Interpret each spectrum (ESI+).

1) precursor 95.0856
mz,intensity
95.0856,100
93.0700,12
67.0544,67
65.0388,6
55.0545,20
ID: The ion is C7H11+. Estimated probability 1.00. Retention 1096 s.
Peak formulas, by exact mass: m/z 95.0856 C7H11+ precursor; m/z 67.0544 C5H7+; m/z 65.0388 C5H5+; m/z 55.0545 C4H7+

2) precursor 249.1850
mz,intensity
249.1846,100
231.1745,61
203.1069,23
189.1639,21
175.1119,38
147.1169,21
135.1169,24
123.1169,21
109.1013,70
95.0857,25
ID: The ion is C16H25O2+. Estimated probability 1.00. Retention 1070 s.
Peak formulas, by exact mass: m/z 249.1846 C16H25O2+ precursor; m/z 231.1745 C16H23O+; m/z 189.1639 C14H21+; m/z 175.1119 C12H15O+; m/z 147.1169 C11H15+; m/z 135.1169 C10H15+; m/z 123.1169 C9H15+; m/z 109.1013 C8H13+; m/z 95.0857 C7H11+

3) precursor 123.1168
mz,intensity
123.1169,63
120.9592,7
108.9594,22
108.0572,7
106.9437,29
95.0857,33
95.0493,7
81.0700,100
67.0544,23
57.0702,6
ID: The ion is C9H15+. Estimated probability 0.99. Retention 1091 s.
Peak formulas, by exact mass: m/z 123.1169 C9H15+ precursor; m/z 95.0857 C7H11+; m/z 81.0700 C6H9+; m/z 67.0544 C5H7+; m/z 57.0702 C4H9+

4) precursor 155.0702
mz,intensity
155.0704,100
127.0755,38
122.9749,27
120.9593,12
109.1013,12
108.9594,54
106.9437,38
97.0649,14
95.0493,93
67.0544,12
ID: The ion is C8H11O3+. Estimated probability 0.99. Retention 1103 s.
Peak formulas, by exact mass: m/z 155.0704 C8H11O3+ precursor; m/z 127.0755 C7H11O2+; m/z 97.0649 C6H9O+; m/z 95.0493 C6H7O+; m/z 67.0544 C5H7+

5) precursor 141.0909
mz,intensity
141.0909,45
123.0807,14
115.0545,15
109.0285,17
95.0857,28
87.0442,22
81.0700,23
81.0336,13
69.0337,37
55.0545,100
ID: The ion is C8H13O2+. Estimated probability 1.00. Retention 1072 s.
Peak formulas, by exact mass: m/z 141.0909 C8H13O2+ precursor; m/z 123.0807 C8H11O+; m/z 95.0857 C7H11+; m/z 87.0442 C4H7O2+; m/z 81.0700 C6H9+; m/z 81.0336 C5H5O+; m/z 69.0337 C4H5O+; m/z 55.0545 C4H7+

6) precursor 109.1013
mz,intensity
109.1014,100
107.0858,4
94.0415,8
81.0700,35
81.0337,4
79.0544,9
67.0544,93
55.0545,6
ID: The ion is C8H13+. Estimated probability 1.00. Retention 1077 s.
Peak formulas, by exact mass: m/z 109.1014 C8H13+ precursor; m/z 81.0700 C6H9+; m/z 79.0544 C6H7+; m/z 67.0544 C5H7+; m/z 55.0545 C4H7+

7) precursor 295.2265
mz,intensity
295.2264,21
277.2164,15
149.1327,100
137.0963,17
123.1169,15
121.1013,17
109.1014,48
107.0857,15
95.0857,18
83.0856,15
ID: The ion is C18H31O3+. Estimated probability 0.99. Retention 1087 s.
Peak formulas, by exact mass: m/z 295.2264 C18H31O3+ precursor; m/z 277.2164 C18H29O2+; m/z 149.1327 C11H17+; m/z 137.0963 C9H13O+; m/z 123.1169 C9H15+; m/z 121.1013 C9H13+; m/z 109.1014 C8H13+; m/z 107.0857 C8H11+; m/z 95.0857 C7H11+; m/z 83.0856 C6H11+

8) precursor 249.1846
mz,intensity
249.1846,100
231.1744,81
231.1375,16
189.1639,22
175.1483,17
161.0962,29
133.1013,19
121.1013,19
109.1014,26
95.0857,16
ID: The ion is C16H25O2+. Estimated probability 1.00. Retention 1086 s.
Peak formulas, by exact mass: m/z 249.1846 C16H25O2+ precursor; m/z 231.1744 C16H23O+; m/z 189.1639 C14H21+; m/z 175.1483 C13H19+; m/z 161.0962 C11H13O+; m/z 133.1013 C10H13+; m/z 121.1013 C9H13+; m/z 109.1014 C8H13+; m/z 95.0857 C7H11+

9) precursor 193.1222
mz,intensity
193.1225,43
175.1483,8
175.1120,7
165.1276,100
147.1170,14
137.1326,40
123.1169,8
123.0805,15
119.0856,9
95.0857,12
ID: The ion is C12H17O2+. Estimated probability 1.00. Retention 1071 s.
Peak formulas, by exact mass: m/z 193.1225 C12H17O2+ precursor; m/z 175.1120 C12H15O+; m/z 165.1276 C11H17O+; m/z 147.1170 C11H15+; m/z 137.1326 C10H17+; m/z 123.1169 C9H15+; m/z 123.0805 C8H11O+; m/z 119.0856 C9H11+; m/z 95.0857 C7H11+

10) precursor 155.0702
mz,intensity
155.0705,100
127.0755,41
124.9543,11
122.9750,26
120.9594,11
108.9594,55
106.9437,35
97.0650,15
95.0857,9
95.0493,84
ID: The ion is C8H11O3+. Estimated probability 0.99. Retention 1091 s.
Peak formulas, by exact mass: m/z 155.0705 C8H11O3+ precursor; m/z 127.0755 C7H11O2+; m/z 97.0650 C6H9O+; m/z 95.0493 C6H7O+

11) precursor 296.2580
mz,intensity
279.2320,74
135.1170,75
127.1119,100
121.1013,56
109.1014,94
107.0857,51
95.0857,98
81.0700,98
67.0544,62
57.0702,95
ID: The ion is C18H34NO2+. Estimated probability 1.00. Retention 1093 s.
Peak formulas, by exact mass: m/z 279.2320 C18H31O2+; m/z 135.1170 C10H15+; m/z 127.1119 C8H15O+; m/z 121.1013 C9H13+; m/z 109.1014 C8H13+; m/z 107.0857 C8H11+; m/z 95.0857 C7H11+; m/z 81.0700 C6H9+; m/z 67.0544 C5H7+; m/z 57.0702 C4H9+

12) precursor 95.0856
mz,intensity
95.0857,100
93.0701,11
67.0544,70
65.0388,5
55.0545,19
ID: The ion is C7H11+. Estimated probability 1.00. Retention 1083 s.
Peak formulas, by exact mass: m/z 95.0857 C7H11+ precursor; m/z 67.0544 C5H7+; m/z 65.0388 C5H5+; m/z 55.0545 C4H7+

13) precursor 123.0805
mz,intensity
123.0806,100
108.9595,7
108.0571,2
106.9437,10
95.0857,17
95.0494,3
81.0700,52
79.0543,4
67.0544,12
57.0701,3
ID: The ion is C8H11O+. Estimated probability 1.00. Retention 1077 s.
Peak formulas, by exact mass: m/z 123.0806 C8H11O+ precursor; m/z 95.0857 C7H11+; m/z 95.0494 C6H7O+; m/z 81.0700 C6H9+; m/z 79.0543 C6H7+; m/z 67.0544 C5H7+; m/z 57.0701 C4H9+

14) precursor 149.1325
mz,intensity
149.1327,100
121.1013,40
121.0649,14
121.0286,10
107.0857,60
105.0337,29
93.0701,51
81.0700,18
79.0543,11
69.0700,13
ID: The ion is C11H17+. Estimated probability 1.00. Retention 1078 s.
Peak formulas, by exact mass: m/z 149.1327 C11H17+ precursor; m/z 121.1013 C9H13+; m/z 107.0857 C8H11+; m/z 93.0701 C7H9+; m/z 81.0700 C6H9+; m/z 79.0543 C6H7+; m/z 69.0700 C5H9+

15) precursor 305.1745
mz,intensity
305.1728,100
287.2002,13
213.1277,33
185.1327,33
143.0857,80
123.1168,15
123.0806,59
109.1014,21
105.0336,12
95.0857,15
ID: The ion is C18H25O4+. Estimated probability 1.00. Retention 1110 s.
Peak formulas, by exact mass: m/z 305.1728 C18H25O4+ precursor; m/z 213.1277 C15H17O+; m/z 185.1327 C14H17+; m/z 143.0857 C11H11+; m/z 123.1168 C9H15+; m/z 123.0806 C8H11O+; m/z 109.1014 C8H13+; m/z 105.0336 C7H5O+; m/z 95.0857 C7H11+

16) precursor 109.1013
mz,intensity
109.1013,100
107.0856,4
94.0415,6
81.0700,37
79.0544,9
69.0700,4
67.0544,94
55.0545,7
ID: The ion is C8H13+. Estimated probability 1.00. Retention 1088 s.
Peak formulas, by exact mass: m/z 109.1013 C8H13+ precursor; m/z 81.0700 C6H9+; m/z 79.0544 C6H7+; m/z 69.0700 C5H9+; m/z 67.0544 C5H7+; m/z 55.0545 C4H7+

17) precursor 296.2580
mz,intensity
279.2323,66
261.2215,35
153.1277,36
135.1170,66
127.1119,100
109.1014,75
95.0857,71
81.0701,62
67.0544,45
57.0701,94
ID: The ion is C18H34NO2+. Estimated probability 0.99. Retention 1104 s.
Peak formulas, by exact mass: m/z 279.2323 C18H31O2+; m/z 261.2215 C18H29O+; m/z 153.1277 C10H17O+; m/z 135.1170 C10H15+; m/z 127.1119 C8H15O+; m/z 109.1014 C8H13+; m/z 95.0857 C7H11+; m/z 81.0701 C6H9+; m/z 67.0544 C5H7+; m/z 57.0701 C4H9+

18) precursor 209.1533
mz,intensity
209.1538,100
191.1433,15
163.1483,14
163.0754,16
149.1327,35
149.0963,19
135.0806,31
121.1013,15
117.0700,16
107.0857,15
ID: The ion is C13H21O2+. Estimated probability 1.00. Retention 1075 s.
Peak formulas, by exact mass: m/z 209.1538 C13H21O2+ precursor; m/z 191.1433 C13H19O+; m/z 163.1483 C12H19+; m/z 149.1327 C11H17+; m/z 149.0963 C10H13O+; m/z 135.0806 C9H11O+; m/z 121.1013 C9H13+; m/z 107.0857 C8H11+

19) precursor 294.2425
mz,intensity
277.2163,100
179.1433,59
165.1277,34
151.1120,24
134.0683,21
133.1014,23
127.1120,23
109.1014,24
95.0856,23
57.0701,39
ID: The ion is C18H32NO2+. Estimated probability 1.00. Retention 1082 s.
Peak formulas, by exact mass: m/z 277.2163 C18H29O2+; m/z 179.1433 C12H19O+; m/z 165.1277 C11H17O+; m/z 151.1120 C10H15O+; m/z 133.1014 C10H13+; m/z 127.1120 C8H15O+; m/z 109.1014 C8H13+; m/z 95.0856 C7H11+; m/z 57.0701 C4H9+

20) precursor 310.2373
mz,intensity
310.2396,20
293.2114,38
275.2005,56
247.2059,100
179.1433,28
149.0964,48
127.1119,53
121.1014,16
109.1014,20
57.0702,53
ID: The ion is C18H32NO3+. Estimated probability 0.96. Retention 1112 s.
Peak formulas, by exact mass: m/z 310.2396 C18H32NO3+ precursor; m/z 293.2114 C18H29O3+; m/z 275.2005 C18H27O2+; m/z 247.2059 C17H27O+; m/z 179.1433 C12H19O+; m/z 149.0964 C10H13O+; m/z 127.1119 C8H15O+; m/z 121.1014 C9H13+; m/z 109.1014 C8H13+; m/z 57.0702 C4H9+

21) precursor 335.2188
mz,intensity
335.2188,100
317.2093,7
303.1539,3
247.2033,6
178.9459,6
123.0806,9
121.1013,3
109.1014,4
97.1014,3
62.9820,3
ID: Likely formula C18H32O4 ([M+Na]+, ion C18H32NaO4+). Estimated probability 0.90. Retention 1088 s.
Peak formulas, by exact mass: m/z 335.2188 C18H32NaO4+ precursor; m/z 317.2093 C18H30NaO3+; m/z 247.2033 C15H28NaO+; m/z 123.0806 C8H11O+; m/z 121.1013 C9H13+; m/z 109.1014 C8H13+; m/z 97.1014 C7H13+

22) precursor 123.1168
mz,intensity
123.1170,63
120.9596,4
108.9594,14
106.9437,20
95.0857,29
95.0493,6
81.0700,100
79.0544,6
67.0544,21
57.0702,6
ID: The ion is C9H15+. Possibly formed in the source. Estimated probability 0.99. Retention 1079 s.
Peak formulas, by exact mass: m/z 123.1170 C9H15+ precursor; m/z 95.0857 C7H11+; m/z 81.0700 C6H9+; m/z 79.0544 C6H7+; m/z 67.0544 C5H7+; m/z 57.0702 C4H9+

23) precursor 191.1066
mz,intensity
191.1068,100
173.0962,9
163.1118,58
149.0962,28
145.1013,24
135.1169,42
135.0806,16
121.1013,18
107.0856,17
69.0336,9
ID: The ion is C12H15O2+. Estimated probability 1.00. Retention 1092 s.
Peak formulas, by exact mass: m/z 191.1068 C12H15O2+ precursor; m/z 173.0962 C12H13O+; m/z 163.1118 C11H15O+; m/z 149.0962 C10H13O+; m/z 145.1013 C11H13+; m/z 135.1169 C10H15+; m/z 135.0806 C9H11O+; m/z 121.1013 C9H13+; m/z 107.0856 C8H11+; m/z 69.0336 C4H5O+

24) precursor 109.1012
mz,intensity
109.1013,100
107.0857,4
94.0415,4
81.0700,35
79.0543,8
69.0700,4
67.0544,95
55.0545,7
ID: The ion is C8H13+. Estimated probability 1.00. Retention 1099 s.
Peak formulas, by exact mass: m/z 109.1013 C8H13+ precursor; m/z 81.0700 C6H9+; m/z 79.0543 C6H7+; m/z 69.0700 C5H9+; m/z 67.0544 C5H7+; m/z 55.0545 C4H7+

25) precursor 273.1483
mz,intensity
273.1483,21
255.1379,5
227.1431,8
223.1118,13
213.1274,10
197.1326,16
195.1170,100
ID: The ion is C17H21O3+. Estimated probability 1.00. Retention 1109 s.
Peak formulas, by exact mass: m/z 273.1483 C17H21O3+ precursor; m/z 255.1379 C17H19O2+; m/z 227.1431 C16H19O+; m/z 223.1118 C16H15O+; m/z 213.1274 C15H17O+; m/z 197.1326 C15H17+; m/z 195.1170 C15H15+

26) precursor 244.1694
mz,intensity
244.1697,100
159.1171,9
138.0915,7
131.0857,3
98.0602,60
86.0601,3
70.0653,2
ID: Tentative composition C16H22NO+. Estimated probability 0.88. Retention 1086 s.
Peak formulas, by exact mass: m/z 244.1697 C16H22NO+ precursor; m/z 159.1171 C12H15+; m/z 138.0915 C8H12NO+; m/z 131.0857 C10H11+; m/z 98.0602 C5H8NO+; m/z 86.0601 C4H8NO+; m/z 70.0653 C4H8N+

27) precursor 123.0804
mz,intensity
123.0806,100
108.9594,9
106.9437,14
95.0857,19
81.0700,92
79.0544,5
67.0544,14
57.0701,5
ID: Likely formula C8H10O ([M+H]+, ion C8H11O+). Likely class: Phenols. Estimated probability 0.96. Retention 1099 s.
Peak formulas, by exact mass: m/z 123.0806 C8H11O+ precursor; m/z 95.0857 C7H11+; m/z 81.0700 C6H9+; m/z 79.0544 C6H7+; m/z 67.0544 C5H7+; m/z 57.0701 C4H9+
Possible structures for C8H10O [M+H]+ (probability): 3,4-Xylenol, Cc1ccc(O)cc1C, p=6%; 2-Methylbenzyl alcohol, Cc1ccccc1CO, p=4%; 2,4-dimethylphenol, Cc1ccc(O)c(C)c1, p=4%; 4-Ethylphenol, CCc1ccc(O)cc1, p=4%; 2,6-Xylenol, Cc1cccc(C)c1O, p=4%; other, p=78%

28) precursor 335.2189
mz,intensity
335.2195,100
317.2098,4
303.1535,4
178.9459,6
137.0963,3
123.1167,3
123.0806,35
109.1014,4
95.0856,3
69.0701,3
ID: Likely formula C18H32O4 ([M+Na]+, ion C18H32NaO4+). Estimated probability 0.91. Retention 1099 s.
Peak formulas, by exact mass: m/z 335.2195 C18H32NaO4+ precursor; m/z 317.2098 C18H30NaO3+; m/z 137.0963 C9H13O+; m/z 123.1167 C9H15+; m/z 123.0806 C8H11O+; m/z 109.1014 C8H13+; m/z 95.0856 C7H11+; m/z 69.0701 C5H9+

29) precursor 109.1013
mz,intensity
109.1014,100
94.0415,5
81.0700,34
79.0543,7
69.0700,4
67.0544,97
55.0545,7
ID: The ion is C8H13+. Estimated probability 1.00. Retention 1110 s.
Peak formulas, by exact mass: m/z 109.1014 C8H13+ precursor; m/z 81.0700 C6H9+; m/z 79.0543 C6H7+; m/z 69.0700 C5H9+; m/z 67.0544 C5H7+; m/z 55.0545 C4H7+

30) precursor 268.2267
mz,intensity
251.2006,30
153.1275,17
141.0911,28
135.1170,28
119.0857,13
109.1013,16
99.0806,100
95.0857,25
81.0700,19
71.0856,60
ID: The ion is C16H30NO2+. Estimated probability 0.96. Retention 1094 s.
Peak formulas, by exact mass: m/z 251.2006 C16H27O2+; m/z 153.1275 C10H17O+; m/z 141.0911 C8H13O2+; m/z 135.1170 C10H15+; m/z 119.0857 C9H11+; m/z 109.1013 C8H13+; m/z 99.0806 C6H11O+; m/z 95.0857 C7H11+; m/z 81.0700 C6H9+; m/z 71.0856 C5H11+

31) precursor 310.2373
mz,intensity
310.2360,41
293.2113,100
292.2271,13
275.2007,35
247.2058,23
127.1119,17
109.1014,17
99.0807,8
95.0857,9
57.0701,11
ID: The ion is C18H32NO3+. Estimated probability 1.00. Retention 1088 s.
Peak formulas, by exact mass: m/z 310.2360 C18H32NO3+ precursor; m/z 293.2113 C18H29O3+; m/z 292.2271 C18H30NO2+; m/z 275.2007 C18H27O2+; m/z 247.2058 C17H27O+; m/z 127.1119 C8H15O+; m/z 109.1014 C8H13+; m/z 99.0807 C6H11O+; m/z 95.0857 C7H11+; m/z 57.0701 C4H9+

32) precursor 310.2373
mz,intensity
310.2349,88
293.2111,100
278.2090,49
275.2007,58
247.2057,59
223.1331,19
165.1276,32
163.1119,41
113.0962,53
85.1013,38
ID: No confident match or formula. Retention 1098 s.

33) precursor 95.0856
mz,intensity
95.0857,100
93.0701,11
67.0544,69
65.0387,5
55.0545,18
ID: The ion is C7H11+. Estimated probability 1.00. Retention 1107 s.
Peak formulas, by exact mass: m/z 95.0857 C7H11+ precursor; m/z 67.0544 C5H7+; m/z 65.0387 C5H5+; m/z 55.0545 C4H7+

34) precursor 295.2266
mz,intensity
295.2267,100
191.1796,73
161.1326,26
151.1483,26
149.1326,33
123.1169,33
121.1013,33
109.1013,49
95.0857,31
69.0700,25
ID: The ion is C18H31O3+. Estimated probability 1.00. Retention 1098 s.
Peak formulas, by exact mass: m/z 295.2267 C18H31O3+ precursor; m/z 191.1796 C14H23+; m/z 161.1326 C12H17+; m/z 151.1483 C11H19+; m/z 149.1326 C11H17+; m/z 123.1169 C9H15+; m/z 121.1013 C9H13+; m/z 109.1013 C8H13+; m/z 95.0857 C7H11+; m/z 69.0700 C5H9+

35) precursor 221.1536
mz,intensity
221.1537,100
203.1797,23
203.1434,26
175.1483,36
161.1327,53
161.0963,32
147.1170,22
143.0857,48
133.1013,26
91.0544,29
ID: The ion is C14H21O2+. Estimated probability 1.00. Retention 1078 s.
Peak formulas, by exact mass: m/z 221.1537 C14H21O2+ precursor; m/z 203.1434 C14H19O+; m/z 175.1483 C13H19+; m/z 161.1327 C12H17+; m/z 161.0963 C11H13O+; m/z 147.1170 C11H15+; m/z 143.0857 C11H11+; m/z 133.1013 C10H13+; m/z 91.0544 C7H7+

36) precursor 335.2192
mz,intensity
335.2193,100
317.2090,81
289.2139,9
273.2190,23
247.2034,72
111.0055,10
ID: Likely formula C18H32O4 ([M+Na]+, ion C18H32NaO4+). Estimated probability 0.99. Retention 1077 s.
Peak formulas, by exact mass: m/z 335.2193 C18H32NaO4+ precursor; m/z 317.2090 C18H30NaO3+; m/z 289.2139 C17H30NaO2+; m/z 273.2190 C17H30NaO+; m/z 247.2034 C15H28NaO+; m/z 111.0055 C3H4NaO3+

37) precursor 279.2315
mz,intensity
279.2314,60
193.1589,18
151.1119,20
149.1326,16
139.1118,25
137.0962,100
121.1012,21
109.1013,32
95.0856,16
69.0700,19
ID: The ion is C18H31O2+. Estimated probability 0.99. Retention 1106 s.
Peak formulas, by exact mass: m/z 279.2314 C18H31O2+ precursor; m/z 193.1589 C13H21O+; m/z 151.1119 C10H15O+; m/z 149.1326 C11H17+; m/z 139.1118 C9H15O+; m/z 137.0962 C9H13O+; m/z 121.1012 C9H13+; m/z 109.1013 C8H13+; m/z 95.0856 C7H11+; m/z 69.0700 C5H9+

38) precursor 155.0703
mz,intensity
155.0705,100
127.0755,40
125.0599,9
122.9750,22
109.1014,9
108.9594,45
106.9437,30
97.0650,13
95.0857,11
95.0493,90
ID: The ion is C8H11O3+. Estimated probability 0.99. Retention 1080 s.
Peak formulas, by exact mass: m/z 155.0705 C8H11O3+ precursor; m/z 127.0755 C7H11O2+; m/z 125.0599 C7H9O2+; m/z 97.0650 C6H9O+; m/z 95.0493 C6H7O+

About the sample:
Mass spectrometer: Q Exactive HF
Material: river surface water
Method: LC-HRMS Q Exactive HF, positive mode
Extract: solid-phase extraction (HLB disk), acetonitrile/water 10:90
Setting: river, Luxembourg monitoring
Project: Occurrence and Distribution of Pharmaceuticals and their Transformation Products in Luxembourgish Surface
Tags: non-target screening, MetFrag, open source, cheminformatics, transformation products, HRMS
